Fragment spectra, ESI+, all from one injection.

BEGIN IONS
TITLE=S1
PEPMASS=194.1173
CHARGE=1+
58.0657 6 C3H8N+
98.0602 20 C5H8NO+ (loss of C6H8O)
111.9684 2
126.0547 5 C6H8NO2+ (loss of C5H8)
129.9782 1
135.0438 14 C8H7O2+ (loss of C3H9N)
141.9701 1
166.0858 1
170.9723 4
194.1171 100 C11H16NO2+ (precursor)
END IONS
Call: Composition C11H16NO2+; not identified further. tR 286 s.

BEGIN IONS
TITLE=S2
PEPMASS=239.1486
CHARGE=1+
89.0600 100 C4H9O2+
107.0704 4
133.0857 52 C6H13O3+
151.0961 4
177.1119 6 C8H17O4+ (loss of C2H6O2)
193.1052 5
239.1492 14 C10H23O6+ (precursor)
END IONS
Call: Composition C10H23O6+; not identified further. Likely class: Organooxygen compounds. tR 111 s.

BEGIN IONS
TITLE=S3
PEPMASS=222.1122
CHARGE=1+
58.0657 16 C3H8N+
59.0733 1
91.0543 2 C7H7+
119.0492 14 C8H7O+
135.0435 1 C8H7O2+ (loss of C4H9NO)
162.0393 1
163.0385 3 C9H7O3+ (loss of C3H9N)
176.0554 2
178.1223 31 C11H16NO+ (loss of CO2)
198.9777 1
222.1121 100 C12H16NO3+ (precursor)
END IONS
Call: Composition C12H16NO3+; not identified further. tR 73 s.
Ranked candidates for C12H16NO3 [M]+: C[N+](C)(C)CC(=O)c1ccc(C(=O)O)cc1 (in silico), p=9%; C[N+](C)(C)C(C(=O)O)C(=O)c1ccccc1 (in silico), p=7%; something else, p=84%

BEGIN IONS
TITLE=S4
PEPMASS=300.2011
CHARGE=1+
89.0600 58 C4H9O2+ (piece *CCOCCO)
133.0858 41 C6H13O3+ (piece *CCOCCOCCO)
177.1118 17
283.1744 100 C12H27O7+ (loss of NH3)
END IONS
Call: Best structure, with high confidence: Hexaethylene glycol, OCCOCCOCCOCCOCCOCCO (C12H26O7, [M+NH4]+). tR 150 s.
Ranked candidates for C12H26O7 [M+NH4]+: Hexaethylene glycol, OCCOCCOCCOCCOCCOCCO, p=94%; something else, p=6%

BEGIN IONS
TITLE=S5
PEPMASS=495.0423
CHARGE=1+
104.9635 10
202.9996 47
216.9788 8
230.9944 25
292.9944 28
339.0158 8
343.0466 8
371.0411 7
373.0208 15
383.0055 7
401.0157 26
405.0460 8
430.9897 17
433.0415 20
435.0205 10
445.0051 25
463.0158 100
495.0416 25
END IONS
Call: No confident match or formula. tR 110 s.

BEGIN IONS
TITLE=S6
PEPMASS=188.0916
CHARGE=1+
114.0550 3
124.0755 3
128.0705 87 C6H10NO2+ (loss of C2H4O2)
142.0497 12 C6H8NO3+ (loss of C2H6O)
142.0861 48 C7H12NO2+ (loss of CH2O2)
152.0702 5 C8H10NO2+ (loss of 2 H2O)
170.0807 6 C8H12NO3+ (loss of H2O)
188.0914 100 C8H14NO4+ (precursor)
END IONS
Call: C8H14NO4+; most likely C8H13NO4 as [M+H]+. No structure assigned. Likely class: Carboxylic acids and derivatives. tR 66 s.
Ranked candidates for C8H13NO4 [M+H]+: 1-(2-carboxyethyl)pyrrolidine-2-carboxylic acid, O=C(O)CCN1CCCC1C(=O)O, p=50%; something else, p=50%

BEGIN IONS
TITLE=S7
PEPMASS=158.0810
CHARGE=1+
70.0656 7 C4H8N+ (loss of C3H4O3)
98.0602 84 C5H8NO+ (loss of C2H4O2)
112.0757 10 C6H10NO+ (loss of CH2O2)
125.0024 8
140.0703 100 C7H10NO2+ (loss of H2O)
158.0809 24 C7H12NO3+ (precursor)
END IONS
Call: C7H12NO3+; most likely C7H11NO3 as [M+H]+. No structure assigned. tR 97 s.

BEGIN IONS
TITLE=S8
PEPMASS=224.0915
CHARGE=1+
58.0657 4 C3H8N+
121.0648 5 C8H9O+
132.0806 16 C9H10N+ (loss of C2H4O4)
155.9743 4
165.0543 16 C9H9O3+ (loss of C2H5NO)
177.9560 4
178.0859 100 C10H12NO2+ (loss of CH2O2)
200.9719 14
224.0941 11 C11H14NO4+ (precursor)
END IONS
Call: C11H14NO4+; most likely C11H13NO4 as [M+H]+. No structure assigned. Likely class: Carboxylic acids and derivatives. tR 93 s.

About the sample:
Organism or sample type: Solanum
Acquired on: Q Exactive Plus
Preparation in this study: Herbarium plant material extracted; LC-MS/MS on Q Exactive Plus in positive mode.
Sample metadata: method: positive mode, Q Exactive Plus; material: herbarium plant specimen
Data set: RFA Herbarium Solanum samples 2018
Keywords: Solanum, Herbarium
Accession: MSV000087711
